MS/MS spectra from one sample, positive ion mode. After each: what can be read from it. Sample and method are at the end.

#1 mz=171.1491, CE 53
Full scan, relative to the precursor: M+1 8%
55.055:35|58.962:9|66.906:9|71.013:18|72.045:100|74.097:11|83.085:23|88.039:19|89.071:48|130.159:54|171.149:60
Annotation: Ion C9H19N2O+, likely [M+H]+ of C9H18N2O; structure open. RT 27.4 min.
Peak formulas, by exact mass: 171.149: C9H19N2O+ precursor; 89.071: C3H9N2O+ (loss of C6H10); 83.085: C6H11+ (loss of C3H8N2O); 74.097: C4H12N+ (loss of C5H7NO); 72.045: C3H6NO+ (loss of C6H13N); 55.055: C4H7+ (loss of C5H12N2O)
Chance of each structure for C9H18N2O [M+H]+: 3-Cyclohexyl-1,1-dimethylurea, CN(C)C(=O)NC1CCCCC1: 0.44; something else: 0.56

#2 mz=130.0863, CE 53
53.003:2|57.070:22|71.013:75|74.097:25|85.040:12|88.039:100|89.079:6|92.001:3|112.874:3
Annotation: Ion C6H12NO2+, likely [M+H]+ of C6H11NO2; structure open. RT 27.1 min.
Peak formulas, by exact mass: 88.039: C3H6NO2+ (loss of C3H6); 74.097: C4H12N+ (loss of C2O2); 71.013: C3H3O2+ (loss of C3H9N); 57.070: C4H9+ (loss of C2H3NO2)
Chance of each structure for C6H11NO2 [M+H]+: CC(C)NC(=O)C=CO (in silico): 0.09; 3-propoxyprop-2-enamide, CCCOC=CC(N)=O: 0.03; 3-hydroxy-N-propylprop-2-enamide, CCCNC(=O)C=CO: 0.03; something else: 0.85

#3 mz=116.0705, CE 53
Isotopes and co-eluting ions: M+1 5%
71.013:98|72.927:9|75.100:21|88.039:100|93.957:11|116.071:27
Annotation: Ion C5H10NO2+, likely [M+H]+ of C5H9NO2; structure open. RT 27.6 min.
Peak formulas, by exact mass: 116.071: C5H10NO2+ precursor; 88.039: C3H6NO2+ (loss of C2H4); 71.013: C3H3O2+ (loss of C2H7N)
Chance of each structure for C5H9NO2 [M+H]+: 3-ethoxyprop-2-enamide, CCOC=CC(N)=O: 0.10; something else: 0.90

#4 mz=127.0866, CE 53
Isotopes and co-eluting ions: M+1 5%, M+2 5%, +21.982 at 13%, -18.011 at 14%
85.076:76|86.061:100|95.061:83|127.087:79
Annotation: The ion is C6H11N2O+. RT 27.4 min.
Peak formulas, by exact mass: 127.087: C6H11N2O+ precursor; 95.061: C5H7N2+ (loss of CH4O); 86.061: C4H8NO+ (loss of C2H3N); 85.076: C4H9N2+ (loss of C2H2O)

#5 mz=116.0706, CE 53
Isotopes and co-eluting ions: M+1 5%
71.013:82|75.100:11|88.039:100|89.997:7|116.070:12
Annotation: Ion C5H10NO2+, likely [M+H]+ of C5H9NO2; structure open. RT 27.2 min.
Peak formulas, by exact mass: 116.070: C5H10NO2+ precursor; 88.039: C3H6NO2+ (loss of C2H4); 71.013: C3H3O2+ (loss of C2H7N)
Chance of each structure for C5H9NO2 [M+H]+: 3-ethoxyprop-2-enamide, CCOC=CC(N)=O: 0.10; something else: 0.90

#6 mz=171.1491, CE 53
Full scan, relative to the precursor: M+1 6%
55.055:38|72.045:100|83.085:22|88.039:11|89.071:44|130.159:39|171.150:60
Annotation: Ion C9H19N2O+, likely [M+H]+ of C9H18N2O; structure open. RT 27.0 min.
Peak formulas, by exact mass: 171.150: C9H19N2O+ precursor; 89.071: C3H9N2O+ (loss of C6H10); 83.085: C6H11+ (loss of C3H8N2O); 72.045: C3H6NO+ (loss of C6H13N); 55.055: C4H7+ (loss of C5H12N2O)
Chance of each structure for C9H18N2O [M+H]+: 3-Cyclohexyl-1,1-dimethylurea, CN(C)C(=O)NC1CCCCC1: 0.44; something else: 0.56

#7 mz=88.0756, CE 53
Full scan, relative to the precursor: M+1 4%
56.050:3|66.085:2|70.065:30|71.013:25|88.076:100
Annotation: Ion C4H10NO+, likely [M+H]+ of C4H9NO; structure open. RT 27.6 min.
Peak formulas, by exact mass: 88.076: C4H10NO+ precursor; 70.065: C4H8N+ (loss of H2O); 56.050: C3H6N+ (loss of CH4O)
Chance of each structure for C4H9NO [M+H]+: 2-(1-Aziridinyl)ethanol, OCCN1CC1: 0.29; Morpholine, C1COCCN1: 0.09; N-butan-2-ylidenehydroxylamine, CCC(C)=NO: 0.08; butanal oxime, CCCC=NO: 0.08; something else: 0.46

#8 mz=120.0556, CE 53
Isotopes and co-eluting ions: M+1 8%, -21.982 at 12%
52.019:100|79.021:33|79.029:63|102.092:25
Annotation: The ion is C6H6N3+. RT 27.6 min.
Peak formulas, by exact mass: 79.029: C4H3N2+ (loss of C2H3N); 52.019: C3H2N+ (loss of C3H4N2)

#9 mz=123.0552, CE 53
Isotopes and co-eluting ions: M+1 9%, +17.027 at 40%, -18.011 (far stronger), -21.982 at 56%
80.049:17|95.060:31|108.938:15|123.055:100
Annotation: The ion is C6H7N2O+. RT 26.9 min.
Peak formulas, by exact mass: 123.055: C6H7N2O+ precursor; 95.060: C5H7N2+ (loss of CO); 80.049: C5H6N+ (loss of HNCO)
Chance of each structure for C6H8N2O2 [M+H-H2O]+: gaboxadol, Oc1noc2c1CCNC2: 0.26; something else: 0.74

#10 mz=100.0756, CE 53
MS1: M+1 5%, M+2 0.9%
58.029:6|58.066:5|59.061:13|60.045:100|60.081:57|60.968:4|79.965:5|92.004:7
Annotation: The ion is C5H10NO+. RT 26.9 min.
Peak formulas, by exact mass: 60.045: C2H6NO+ (loss of C3H4); 58.066: C3H8N+ (loss of C2H2O); 58.029: C2H4NO+ (loss of C3H6)

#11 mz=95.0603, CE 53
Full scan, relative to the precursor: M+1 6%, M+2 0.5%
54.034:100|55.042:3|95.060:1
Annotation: The ion is C5H7N2+. RT 27.5 min.
Peak formulas, by exact mass: 95.060: C5H7N2+ precursor; 54.034: C3H4N+ (loss of C2H3N)

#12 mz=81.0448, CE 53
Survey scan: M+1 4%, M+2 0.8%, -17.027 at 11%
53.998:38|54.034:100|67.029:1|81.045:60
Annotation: Ion C4H5N2+, likely [M+H]+ of C4H4N2; structure open. RT 27.1 min.
Peak formulas, by exact mass: 81.045: C4H5N2+ precursor; 54.034: C3H4N+ (loss of HCN)
Chance of each structure for C4H4N2 [M+H]+: Pyrimidine, c1cncnc1: 0.30; Pyrazine, c1cnccn1: 0.17; Succinonitrile, N#CCCC#N: 0.09; Pyridazine, c1ccnnc1: 0.08; cyclobut-3-ene-1,2-diimine, N=c1ccc1=N: 0.06; something else: 0.30

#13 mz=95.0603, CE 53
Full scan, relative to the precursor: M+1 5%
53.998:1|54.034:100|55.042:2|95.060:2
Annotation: The ion is C5H7N2+. RT 27.1 min.
Peak formulas, by exact mass: 95.060: C5H7N2+ precursor; 54.034: C3H4N+ (loss of C2H3N)

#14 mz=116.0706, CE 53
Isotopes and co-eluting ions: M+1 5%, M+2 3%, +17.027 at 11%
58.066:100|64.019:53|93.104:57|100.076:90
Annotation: The ion is C5H10NO2+. RT 27.4 min.
Peak formulas, by exact mass: 64.019: C4H2N+ (loss of CH8O2); 58.066: C3H8N+ (loss of C2H2O2)

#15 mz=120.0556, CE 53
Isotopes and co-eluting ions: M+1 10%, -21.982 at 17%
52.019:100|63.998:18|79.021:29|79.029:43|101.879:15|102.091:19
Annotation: The ion is C6H6N3+. RT 27.2 min.
Peak formulas, by exact mass: 79.029: C4H3N2+ (loss of C2H3N); 52.019: C3H2N+ (loss of C3H4N2)

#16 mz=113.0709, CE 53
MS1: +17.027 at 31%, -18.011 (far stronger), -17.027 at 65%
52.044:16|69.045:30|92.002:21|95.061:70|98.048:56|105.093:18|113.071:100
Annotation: The ion is C5H9N2O+. RT 27.4 min.
Peak formulas, by exact mass: 113.071: C5H9N2O+ precursor; 95.061: C5H7N2+ (loss of H2O); 69.045: C3H5N2+ (loss of C2H4O)

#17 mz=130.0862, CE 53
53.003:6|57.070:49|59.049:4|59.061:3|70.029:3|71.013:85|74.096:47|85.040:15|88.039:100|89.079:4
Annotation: Ion C6H12NO2+, likely [M+H]+ of C6H11NO2; structure open. RT 27.5 min.
Peak formulas, by exact mass: 88.039: C3H6NO2+ (loss of C3H6); 74.096: C4H12N+ (loss of C2O2); 71.013: C3H3O2+ (loss of C3H9N); 57.070: C4H9+ (loss of C2H3NO2); 53.003: C3HO+ (loss of C3H11NO)
Chance of each structure for C6H11NO2 [M+H]+: CC(C)NC(=O)C=CO (in silico): 0.09; 3-propoxyprop-2-enamide, CCCOC=CC(N)=O: 0.03; 3-hydroxy-N-propylprop-2-enamide, CCCNC(=O)C=CO: 0.03; something else: 0.85

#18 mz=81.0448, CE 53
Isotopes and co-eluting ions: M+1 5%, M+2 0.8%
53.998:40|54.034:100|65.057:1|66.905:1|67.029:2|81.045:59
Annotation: Ion C4H5N2+, likely [M+H]+ of C4H4N2; structure open. RT 27.5 min.
Peak formulas, by exact mass: 81.045: C4H5N2+ precursor; 54.034: C3H4N+ (loss of HCN)
Chance of each structure for C4H4N2 [M+H]+: Pyrimidine, c1cncnc1: 0.30; Pyrazine, c1cnccn1: 0.17; Succinonitrile, N#CCCC#N: 0.09; Pyridazine, c1ccnnc1: 0.08; cyclobut-3-ene-1,2-diimine, N=c1ccc1=N: 0.06; something else: 0.30

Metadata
Instrument: Thermo Q Exactive Orbitrap
Study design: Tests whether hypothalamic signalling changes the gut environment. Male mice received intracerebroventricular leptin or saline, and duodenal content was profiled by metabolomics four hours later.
Run type: blank
Project: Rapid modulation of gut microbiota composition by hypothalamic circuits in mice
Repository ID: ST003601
